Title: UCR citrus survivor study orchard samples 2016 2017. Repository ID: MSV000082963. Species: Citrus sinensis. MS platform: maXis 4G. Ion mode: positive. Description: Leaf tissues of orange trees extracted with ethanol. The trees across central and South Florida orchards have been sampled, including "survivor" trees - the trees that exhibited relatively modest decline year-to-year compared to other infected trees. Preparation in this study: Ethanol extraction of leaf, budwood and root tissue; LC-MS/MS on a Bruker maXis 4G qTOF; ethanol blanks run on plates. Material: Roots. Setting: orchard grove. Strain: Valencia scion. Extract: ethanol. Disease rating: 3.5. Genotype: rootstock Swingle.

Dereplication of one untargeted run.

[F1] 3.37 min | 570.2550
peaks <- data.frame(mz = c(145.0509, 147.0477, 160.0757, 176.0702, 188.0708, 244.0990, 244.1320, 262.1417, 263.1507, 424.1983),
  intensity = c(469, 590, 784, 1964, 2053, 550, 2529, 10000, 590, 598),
  ann = c(NA, NA, "C10H10NO+", "C10H10NO2+", "C11H10NO2+", NA, "C15H18NO2+", "C15H20NO3+", NA, "C21H30NO8+"))
Call: Ion C27H40NO12+, likely [M+H]+ of C27H39NO12; structure open.

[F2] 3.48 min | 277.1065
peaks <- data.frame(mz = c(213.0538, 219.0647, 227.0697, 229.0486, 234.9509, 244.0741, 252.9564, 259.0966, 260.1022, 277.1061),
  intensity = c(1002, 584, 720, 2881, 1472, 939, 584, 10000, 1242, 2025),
  ann = c("C13H9O3+ (C2H8O2 lost)", "C12H11O4+ (C3H6O lost)", "C14H11O3+ (CH6O2 lost)", "C13H9O4+ (C2H8O lost)", NA, NA, NA, "C15H15O4+ (H2O lost)", NA, "C15H17O5+ precursor"))
Call: Ion C15H17O5+, likely [M+H]+ of C15H16O5; structure open. Likely class: Coumarins and derivatives.

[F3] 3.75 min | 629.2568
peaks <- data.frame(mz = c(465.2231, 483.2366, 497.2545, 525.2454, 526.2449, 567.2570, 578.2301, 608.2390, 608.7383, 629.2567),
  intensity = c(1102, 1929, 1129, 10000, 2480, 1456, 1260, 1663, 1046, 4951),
  ann = c(NA, NA, NA, NA, NA, "C30H40NaO9+ (CH2O3 lost)", NA, NA, NA, "C31H42NaO12+ precursor"))
Call: Ion C31H42NaO12+, likely [M+Na]+ of C31H42O12; structure open.

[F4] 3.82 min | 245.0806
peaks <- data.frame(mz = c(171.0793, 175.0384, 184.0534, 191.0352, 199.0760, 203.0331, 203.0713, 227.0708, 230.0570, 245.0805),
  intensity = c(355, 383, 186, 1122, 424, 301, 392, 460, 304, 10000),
  ann = c("C12H11O+ (C2H2O3 lost)", "C10H7O3+ (C4H6O lost)", NA, "C10H7O4+ (C4H6 lost)", "C13H11O2+ (CH2O2 lost)", "C11H7O4+ (C3H6 lost)", "C12H11O3+ (C2H2O lost)", "C14H11O3+ (H2O lost)", NA, "C14H13O4+ precursor"))
Call: Composition C14H13O4+; not identified further. Likely class: Coumarins and derivatives.

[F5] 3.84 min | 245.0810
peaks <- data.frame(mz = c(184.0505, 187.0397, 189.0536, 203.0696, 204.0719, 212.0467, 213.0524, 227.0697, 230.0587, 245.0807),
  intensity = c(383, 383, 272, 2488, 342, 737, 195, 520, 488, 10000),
  ann = c(NA, "C11H7O3+ (C3H6O lost)", "C11H9O3+ (C3H4O lost)", "C12H11O3+ (C2H2O lost)", NA, NA, NA, "C14H11O3+ (H2O lost)", NA, "C14H13O4+ precursor"))
Call: Composition C14H13O4+; not identified further.

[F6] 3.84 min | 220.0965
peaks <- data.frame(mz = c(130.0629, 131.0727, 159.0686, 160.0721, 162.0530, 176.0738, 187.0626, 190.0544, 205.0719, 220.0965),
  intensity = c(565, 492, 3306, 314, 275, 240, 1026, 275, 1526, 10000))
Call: Composition C12H14NO3+; not identified further.

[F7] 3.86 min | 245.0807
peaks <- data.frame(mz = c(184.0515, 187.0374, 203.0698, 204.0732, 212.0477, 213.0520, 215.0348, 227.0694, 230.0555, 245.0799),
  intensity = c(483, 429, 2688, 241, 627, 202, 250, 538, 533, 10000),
  ann = c(NA, "C11H7O3+ (C3H6O lost)", "C12H11O3+ (C2H2O lost)", NA, NA, NA, "C12H7O4+ (C2H6 lost)", "C14H11O3+ (H2O lost)", NA, "C14H13O4+ precursor"))
Call: Composition C14H13O4+; not identified further.

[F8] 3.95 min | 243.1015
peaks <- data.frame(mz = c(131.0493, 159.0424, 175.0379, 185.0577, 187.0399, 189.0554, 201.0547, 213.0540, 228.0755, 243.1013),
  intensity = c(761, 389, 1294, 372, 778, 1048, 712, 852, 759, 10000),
  ann = c("C9H7O+", "C10H7O2+ (C5H8O lost)", "C10H7O3+ (C5H8 lost)", NA, "C11H7O3+ (C4H8 lost)", "C11H9O3+ (C4H6 lost)", "C12H9O3+ (C3H6 lost)", "C13H9O3+ (C2H6 lost)", NA, "C15H15O3+ precursor"))
Call: Composition C15H15O3+; not identified further. Likely class: Coumarins and derivatives.

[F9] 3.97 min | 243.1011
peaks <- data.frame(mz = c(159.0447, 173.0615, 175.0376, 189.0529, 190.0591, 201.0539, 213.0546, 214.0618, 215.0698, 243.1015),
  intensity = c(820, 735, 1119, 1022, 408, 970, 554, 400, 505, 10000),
  ann = c("C10H7O2+ (C5H8O lost)", NA, "C10H7O3+ (C5H8 lost)", "C11H9O3+ (C4H6 lost)", NA, "C12H9O3+ (C3H6 lost)", "C13H9O3+ (C2H6 lost)", NA, "C13H11O3+ (C2H4 lost)", "C15H15O3+ precursor"))
Call: Composition C15H15O3+; not identified further. Likely class: Coumarins and derivatives.

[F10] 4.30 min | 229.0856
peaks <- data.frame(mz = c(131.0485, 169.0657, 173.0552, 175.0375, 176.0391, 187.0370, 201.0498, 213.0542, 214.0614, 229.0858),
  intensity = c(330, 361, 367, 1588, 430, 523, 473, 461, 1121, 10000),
  ann = c("C9H7O+ (C5H6O2 lost)", "C12H9O+ (C2H4O2 lost)", NA, "C10H7O3+ (C4H6 lost)", NA, "C11H7O3+ (C3H6 lost)", NA, "C13H9O3+ (CH4 lost)", NA, "C14H13O3+ precursor"))
Call: Composition C14H13O3+; not identified further. Likely class: Coumarins and derivatives.
Ranked candidates for C14H12O3 [M+H]+: angenomalin, C=C(C)C1Cc2c(ccc3ccc(=O)oc23)O1, p=10%; Seselin, CC1(C)C=Cc2c(ccc3ccc(=O)oc23)O1, p=8%; 2-prop-1-en-2-yl-2,3-dihydrofuro[2,3-g]chromen-6-one, C=C(C)C1Cc2cc3oc(=O)ccc3cc2O1, p=5%; other, p=77%

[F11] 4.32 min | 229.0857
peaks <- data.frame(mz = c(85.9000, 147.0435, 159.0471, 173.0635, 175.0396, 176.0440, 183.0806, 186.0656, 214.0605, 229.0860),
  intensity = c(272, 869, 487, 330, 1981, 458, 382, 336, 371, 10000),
  ann = c(NA, "C9H7O2+ (C5H6O lost)", NA, NA, "C10H7O3+ (C4H6 lost)", NA, "C13H11O+ (CH2O2 lost)", NA, NA, "C14H13O3+ precursor"))
Call: Composition C14H13O3+; not identified further.
Ranked candidates: 2-prop-1-en-2-yl-2,3-dihydrofuro[2,3-g]chromen-6-one, C=C(C)C1Cc2cc3oc(=O)ccc3cc2O1 as [M+H]+, p=13%; Marmesin, CC(C)(O)C1Cc2cc3ccc(=O)oc3cc2O1 as [M+H-H2O]+, p=11%; angenomalin, C=C(C)C1Cc2c(ccc3ccc(=O)oc23)O1 as [M+H]+, p=10%; other, p=66%

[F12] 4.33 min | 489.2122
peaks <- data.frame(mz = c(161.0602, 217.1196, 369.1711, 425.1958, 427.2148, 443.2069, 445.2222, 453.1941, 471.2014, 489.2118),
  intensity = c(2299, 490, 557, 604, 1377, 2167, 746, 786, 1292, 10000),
  ann = c("C10H9O2+", NA, "C22H25O5+", "C25H29O6+ (CH2O2 + H2O lost)", NA, "C25H31O7+ (CH2O2 lost)", "C25H33O7+ (CO2 lost)", "C26H29O7+ (2 H2O lost)", "C26H31O8+ (H2O lost)", "C26H33O9+ precursor"))
Call: Ion C26H33O9+, likely [M+H]+ of C26H32O9; structure open.

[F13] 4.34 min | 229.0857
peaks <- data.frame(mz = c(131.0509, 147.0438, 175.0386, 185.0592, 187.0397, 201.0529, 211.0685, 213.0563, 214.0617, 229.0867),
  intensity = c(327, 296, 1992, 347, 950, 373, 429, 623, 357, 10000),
  ann = c(NA, "C9H7O2+ (C5H6O lost)", "C10H7O3+ (C4H6 lost)", "C12H9O2+ (C2H4O lost)", "C11H7O3+ (C3H6 lost)", "C12H9O3+ (C2H4 lost)", NA, NA, NA, "C14H13O3+ precursor"))
Call: Composition C14H13O3+; not identified further.

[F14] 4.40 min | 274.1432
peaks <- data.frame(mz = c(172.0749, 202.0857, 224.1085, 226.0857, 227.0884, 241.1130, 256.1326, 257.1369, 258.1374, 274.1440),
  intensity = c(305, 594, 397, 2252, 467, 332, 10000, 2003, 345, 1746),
  ann = c(NA, "C12H12NO2+ (C4H8O lost)", NA, "C14H12NO2+ (C2H8O lost)", NA, NA, "C16H18NO2+ (H2O lost)", NA, NA, "C16H20NO3+ precursor"))
Call: Ion C16H20NO3+, likely [M+H]+ of C16H19NO3; structure open. Likely class: Quinolines and derivatives.
Ranked candidates for C16H19NO3 [M+H]+: COc1c(C=CC(C)(C)O)c(=O)n(C)c2ccccc12, p=45%; other, p=55%

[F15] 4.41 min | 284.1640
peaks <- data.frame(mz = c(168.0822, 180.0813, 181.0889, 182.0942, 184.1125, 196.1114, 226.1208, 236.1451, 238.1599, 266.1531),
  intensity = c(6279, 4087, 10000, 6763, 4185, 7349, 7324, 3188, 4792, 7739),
  ann = c(NA, "C13H10N+", NA, NA, "C13H14N+", "C14H14N+ (C4H8O2 lost)", "C15H16NO+ (C3H6O lost)", "C17H18N+ (CH4O2 lost)", "C17H20N+ (CH2O2 lost)", "C18H20NO+ (H2O lost)"))
Call: Composition C18H22NO2+; not identified further.

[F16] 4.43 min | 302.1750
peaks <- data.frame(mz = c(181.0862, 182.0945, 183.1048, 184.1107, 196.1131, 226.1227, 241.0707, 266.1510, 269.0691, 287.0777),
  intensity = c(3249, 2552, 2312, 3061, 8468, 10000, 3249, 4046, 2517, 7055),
  ann = c("C10H13O3+", "C13H12N+", NA, "C13H14N+", "C14H14N+", "C15H16NO+ (C3H8O2 lost)", NA, NA, NA, NA))
Call: Ion C18H24NO3+, likely [M+H]+ of C18H23NO3; structure open.

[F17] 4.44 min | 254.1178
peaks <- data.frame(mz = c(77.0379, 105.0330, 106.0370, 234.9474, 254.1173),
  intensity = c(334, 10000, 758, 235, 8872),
  ann = c(NA, "C7H5O+", NA, NA, "C16H16NO2+ precursor"))
Call: Composition C16H16NO2+; not identified further.

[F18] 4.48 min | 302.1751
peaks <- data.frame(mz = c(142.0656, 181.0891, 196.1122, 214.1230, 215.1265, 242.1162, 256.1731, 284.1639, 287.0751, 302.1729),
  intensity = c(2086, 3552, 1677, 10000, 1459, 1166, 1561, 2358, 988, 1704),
  ann = c("C10H8N+", NA, "C14H14N+", "C14H16NO+ (C4H8O2 lost)", NA, "C15H16NO2+ (C3H8O lost)", NA, "C18H22NO2+ (H2O lost)", NA, "C18H24NO3+ precursor"))
Call: Ion C18H24NO3+, likely [M+H]+ of C18H23NO3; structure open. Likely class: Indoles and derivatives.

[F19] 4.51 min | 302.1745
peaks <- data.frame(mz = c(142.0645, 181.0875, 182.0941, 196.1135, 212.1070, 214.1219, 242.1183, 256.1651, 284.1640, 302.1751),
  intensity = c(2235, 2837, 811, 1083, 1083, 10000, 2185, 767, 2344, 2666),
  ann = c("C10H8N+", NA, NA, "C14H14N+", "C14H14NO+ (C4H10O2 lost)", "C14H16NO+ (C4H8O2 lost)", "C15H16NO2+ (C3H8O lost)", NA, "C18H22NO2+ (H2O lost)", "C18H24NO3+ precursor"))
Call: Ion C18H24NO3+, likely [M+H]+ of C18H23NO3; structure open. Likely class: Indoles and derivatives.

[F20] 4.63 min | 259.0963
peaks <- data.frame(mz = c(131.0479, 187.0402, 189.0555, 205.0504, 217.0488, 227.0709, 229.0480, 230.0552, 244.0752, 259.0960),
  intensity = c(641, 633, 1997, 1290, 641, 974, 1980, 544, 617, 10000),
  ann = c("C9H7O+", "C11H7O3+ (C4H8O lost)", "C11H9O3+ (C4H6O lost)", "C11H9O4+ (C4H6 lost)", "C12H9O4+ (C3H6 lost)", "C14H11O3+ (CH4O lost)", "C13H9O4+ (C2H6 lost)", NA, NA, "C15H15O4+ precursor"))
Call: Composition C15H15O4+; not identified further.

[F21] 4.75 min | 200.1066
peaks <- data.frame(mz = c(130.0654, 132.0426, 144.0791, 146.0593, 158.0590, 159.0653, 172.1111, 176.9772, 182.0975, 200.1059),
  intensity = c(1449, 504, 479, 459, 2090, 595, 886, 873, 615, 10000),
  ann = c("C9H8N+ (C4H6O lost)", NA, NA, "C9H8NO+ (C4H6 lost)", "C10H8NO+ (C3H6 lost)", NA, "C12H14N+ (CO lost)", NA, "C13H12N+ (H2O lost)", "C13H14NO+ precursor"))
Call: Composition C13H14NO+; not identified further.
Ranked candidates for C13H13NO [M+H]+: 1,2,3,4-Tetrahydro-acridin-9-ol, Oc1c2c(nc3ccccc13)CCCC2, p=13%; 3-(3'-Methyl-2'-butenylidene)-2-indolinone, CC(C)=CC=C1C(=O)Nc2ccccc21, p=4%; other, p=83%

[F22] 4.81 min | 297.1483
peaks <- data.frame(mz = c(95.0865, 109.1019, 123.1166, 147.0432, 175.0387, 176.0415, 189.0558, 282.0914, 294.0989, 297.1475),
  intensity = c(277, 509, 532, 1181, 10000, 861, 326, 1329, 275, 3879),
  ann = c(NA, "C8H13+", "C9H15+", "C9H7O2+", "C10H7O3+", NA, NA, NA, NA, "C19H21O3+ precursor"))
Call: Composition C19H21O3+; not identified further.

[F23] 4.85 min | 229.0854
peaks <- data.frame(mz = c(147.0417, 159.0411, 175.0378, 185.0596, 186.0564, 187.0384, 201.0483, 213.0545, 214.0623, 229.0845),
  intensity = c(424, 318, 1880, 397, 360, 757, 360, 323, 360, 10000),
  ann = c(NA, NA, "C10H7O3+ (C4H6 lost)", "C12H9O2+ (C2H4O lost)", NA, "C11H7O3+ (C3H6 lost)", NA, "C13H9O3+ (CH4 lost)", NA, "C14H13O3+ precursor"))
Call: Composition C14H13O3+; not identified further.

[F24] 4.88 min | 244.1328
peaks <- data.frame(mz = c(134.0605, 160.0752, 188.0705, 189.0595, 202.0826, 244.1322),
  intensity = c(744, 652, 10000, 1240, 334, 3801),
  ann = c("C8H8NO+", "C10H10NO+ (C5H8O lost)", "C11H10NO2+ (C4H8 lost)", NA, NA, "C15H18NO2+ precursor"))
Call: Ion C15H18NO2+, likely [M+H]+ of C15H17NO2; structure open. Likely class: Quinolines and derivatives.

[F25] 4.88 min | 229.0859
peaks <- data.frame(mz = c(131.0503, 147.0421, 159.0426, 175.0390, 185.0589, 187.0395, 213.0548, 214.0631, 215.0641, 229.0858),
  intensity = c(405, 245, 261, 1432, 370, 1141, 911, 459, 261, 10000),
  ann = c("C9H7O+ (C5H6O2 lost)", NA, "C10H7O2+ (C4H6O lost)", "C10H7O3+ (C4H6 lost)", "C12H9O2+ (C2H4O lost)", "C11H7O3+ (C3H6 lost)", "C13H9O3+ (CH4 lost)", NA, NA, "C14H13O3+ precursor"))
Call: Ion C14H13O3+, likely [M+H]+ of C14H12O3; structure open.
Ranked candidates for C14H12O3 [M+H]+: Seselin, CC1(C)C=Cc2c(ccc3ccc(=O)oc23)O1, p=18%; Xanthyletin, CC1(C)C=Cc2cc3ccc(=O)oc3cc2O1, p=11%; other, p=71%

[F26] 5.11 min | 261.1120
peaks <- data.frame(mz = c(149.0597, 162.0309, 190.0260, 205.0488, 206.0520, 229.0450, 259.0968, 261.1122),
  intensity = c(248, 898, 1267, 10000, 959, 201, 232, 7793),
  ann = c(NA, NA, NA, "C11H9O4+ (C4H8 lost)", NA, NA, NA, "C15H17O4+ precursor"))
Call: Composition C15H17O4+; not identified further. Likely class: Coumarins and derivatives.

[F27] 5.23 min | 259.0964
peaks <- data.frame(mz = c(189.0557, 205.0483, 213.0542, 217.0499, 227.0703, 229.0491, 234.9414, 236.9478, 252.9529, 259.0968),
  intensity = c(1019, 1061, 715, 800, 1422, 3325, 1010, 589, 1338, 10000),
  ann = c("C11H9O3+ (C4H6O lost)", "C11H9O4+ (C4H6 lost)", "C13H9O3+ (C2H6O lost)", "C12H9O4+ (C3H6 lost)", "C14H11O3+ (CH4O lost)", "C13H9O4+ (C2H6 lost)", NA, NA, NA, "C15H15O4+ precursor"))
Call: Composition C15H15O4+; not identified further. Likely class: Coumarins and derivatives.
Ranked candidates for C15H14O4 [M+H]+: 5-Methoxyseselin, COc1cc2c(c3oc(=O)ccc13)C=CC(C)(C)O2, p=6%; Alloxanthoxyletin, COc1cc2oc(=O)ccc2c2c1C=CC(C)(C)O2, p=5%; Xanthoxyletin, COc1c2c(cc3oc(=O)ccc13)OC(C)(C)C=C2, p=5%; other, p=84%

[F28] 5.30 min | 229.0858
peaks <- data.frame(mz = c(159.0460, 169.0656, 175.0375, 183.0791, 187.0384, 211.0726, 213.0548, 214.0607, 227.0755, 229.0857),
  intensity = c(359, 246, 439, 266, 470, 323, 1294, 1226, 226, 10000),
  ann = c(NA, "C12H9O+ (C2H4O2 lost)", "C10H7O3+ (C4H6 lost)", "C13H11O+ (CH2O2 lost)", "C11H7O3+ (C3H6 lost)", NA, "C13H9O3+ (CH4 lost)", NA, NA, "C14H13O3+ precursor"))
Call: Composition C14H13O3+; not identified further.

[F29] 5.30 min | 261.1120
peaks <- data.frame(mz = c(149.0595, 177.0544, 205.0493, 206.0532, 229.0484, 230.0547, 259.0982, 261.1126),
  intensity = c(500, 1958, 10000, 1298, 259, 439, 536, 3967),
  ann = c("C9H9O2+", "C10H9O3+ (C5H8O lost)", "C11H9O4+ (C4H8 lost)", NA, NA, NA, NA, "C15H17O4+ precursor"))
Call: Composition C15H17O4+; not identified further. Likely class: Coumarins and derivatives.

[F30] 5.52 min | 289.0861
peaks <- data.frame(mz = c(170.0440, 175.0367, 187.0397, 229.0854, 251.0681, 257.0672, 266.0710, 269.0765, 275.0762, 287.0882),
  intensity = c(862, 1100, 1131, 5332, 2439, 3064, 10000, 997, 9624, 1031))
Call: No confident match or formula.

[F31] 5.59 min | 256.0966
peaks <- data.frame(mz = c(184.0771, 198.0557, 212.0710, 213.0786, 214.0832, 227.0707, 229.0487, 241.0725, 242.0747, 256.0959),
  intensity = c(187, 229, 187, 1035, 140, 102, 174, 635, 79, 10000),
  ann = c(NA, "C12H8NO2+ (C3H6O lost)", "C13H10NO2+ (C2H4O lost)", NA, NA, "C14H11O3+ (CH3N lost)", NA, NA, NA, "C15H14NO3+ precursor"))
Call: Ion C15H14NO3+, likely [M+H]+ of C15H13NO3; structure open.

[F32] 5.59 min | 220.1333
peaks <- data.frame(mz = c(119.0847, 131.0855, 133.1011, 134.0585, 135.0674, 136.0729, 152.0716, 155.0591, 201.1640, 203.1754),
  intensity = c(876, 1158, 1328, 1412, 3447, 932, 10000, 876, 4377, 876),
  ann = c("C9H11+", "C10H11+ (C3H7NO2 lost)", "C10H13+ (C3H5NO2 lost)", "C8H8NO+ (C5H10O lost)", NA, NA, "C8H10NO2+ (C5H8 lost)", NA, NA, NA))
Call: Composition C13H18NO2+; not identified further.

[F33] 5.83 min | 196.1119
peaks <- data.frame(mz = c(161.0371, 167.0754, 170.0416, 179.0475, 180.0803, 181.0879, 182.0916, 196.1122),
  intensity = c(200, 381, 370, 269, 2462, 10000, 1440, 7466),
  ann = c(NA, NA, NA, NA, "C13H10N+ (CH4 lost)", NA, NA, "C14H14N+ precursor"))
Call: Ion C14H14N+, likely [M+H]+ of C14H13N; structure open.

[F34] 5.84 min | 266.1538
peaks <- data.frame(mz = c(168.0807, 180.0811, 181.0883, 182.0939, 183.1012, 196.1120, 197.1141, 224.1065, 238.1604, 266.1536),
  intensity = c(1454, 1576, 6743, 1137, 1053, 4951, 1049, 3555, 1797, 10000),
  ann = c("C12H10N+ (C6H10O lost)", "C13H10N+ (C5H10O lost)", NA, NA, NA, "C14H14N+ (C4H6O lost)", NA, "C15H14NO+ (C3H6 lost)", "C17H20N+ (CO lost)", "C18H20NO+ precursor"))
Call: Composition C18H20NO+; not identified further.

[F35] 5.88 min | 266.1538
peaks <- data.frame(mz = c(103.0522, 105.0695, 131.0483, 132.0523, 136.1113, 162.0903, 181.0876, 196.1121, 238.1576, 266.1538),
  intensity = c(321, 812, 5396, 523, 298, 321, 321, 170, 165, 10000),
  ann = c(NA, "C8H9+", "C9H7O+", NA, "C9H14N+", "C10H12NO+", NA, NA, NA, "C18H20NO+ precursor"))
Call: Composition C18H20NO+; not identified further. Likely class: Cinnamic acids and derivatives.

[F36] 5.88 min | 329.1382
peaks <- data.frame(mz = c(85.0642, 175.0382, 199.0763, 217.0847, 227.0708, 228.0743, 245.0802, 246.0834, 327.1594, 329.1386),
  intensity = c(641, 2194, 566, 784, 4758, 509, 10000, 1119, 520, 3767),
  ann = c("C5H9O+", "C10H7O3+", "C13H11O2+", "C13H13O3+", "C14H11O3+", NA, "C14H13O4+ (C5H8O lost)", NA, NA, "C19H21O5+ precursor"))
Call: Composition C19H21O5+; not identified further. Likely class: Coumarins and derivatives.
Ranked candidates for C19H22O6 [M+H-H2O]+: CC(C)CC(=O)OC1C(O)c2c(ccc3ccc(=O)oc23)OC1(C)C, p=13%; other, p=87%

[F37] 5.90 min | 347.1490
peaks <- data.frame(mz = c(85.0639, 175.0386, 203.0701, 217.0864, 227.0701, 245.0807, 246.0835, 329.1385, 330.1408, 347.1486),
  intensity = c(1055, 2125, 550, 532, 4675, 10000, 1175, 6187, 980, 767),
  ann = c("C5H9O+", "C10H7O3+", "C12H11O3+", "C13H13O3+", "C14H11O3+", "C14H13O4+", NA, "C19H21O5+ (H2O lost)", NA, "C19H23O6+ precursor"))
Call: Composition C19H23O6+; not identified further. Likely class: Coumarins and derivatives.

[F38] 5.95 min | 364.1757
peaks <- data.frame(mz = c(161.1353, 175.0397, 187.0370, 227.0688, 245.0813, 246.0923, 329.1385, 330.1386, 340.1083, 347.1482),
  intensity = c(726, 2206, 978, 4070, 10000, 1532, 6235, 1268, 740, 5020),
  ann = c(NA, "C10H7O3+", "C11H7O3+", NA, "C14H13O4+", "C17H12NO+", "C19H21O5+ (H2O + NH3 lost)", NA, NA, "C19H23O6+ (NH3 lost)"))
Call: Ion C19H26NO6+, likely [M+NH4]+ of C19H22O6; structure open. Likely class: Coumarins and derivatives.
Ranked candidates for C19H22O6 [M+NH4]+: CC(C)CC(=O)OC1C(O)c2c(ccc3ccc(=O)oc23)OC1(C)C, p=34%; CC(C)CC(=O)OC1c2c(ccc3ccc(=O)oc23)OC(C)(C)C1O, p=8%; CCC(C)C(=O)OC1C(O)c2c(ccc3ccc(=O)oc23)OC1(C)C, p=6%; CCC(C)C(=O)OC1c2c(ccc3ccc(=O)oc23)OC(C)(C)C1O, p=3%; other, p=49%
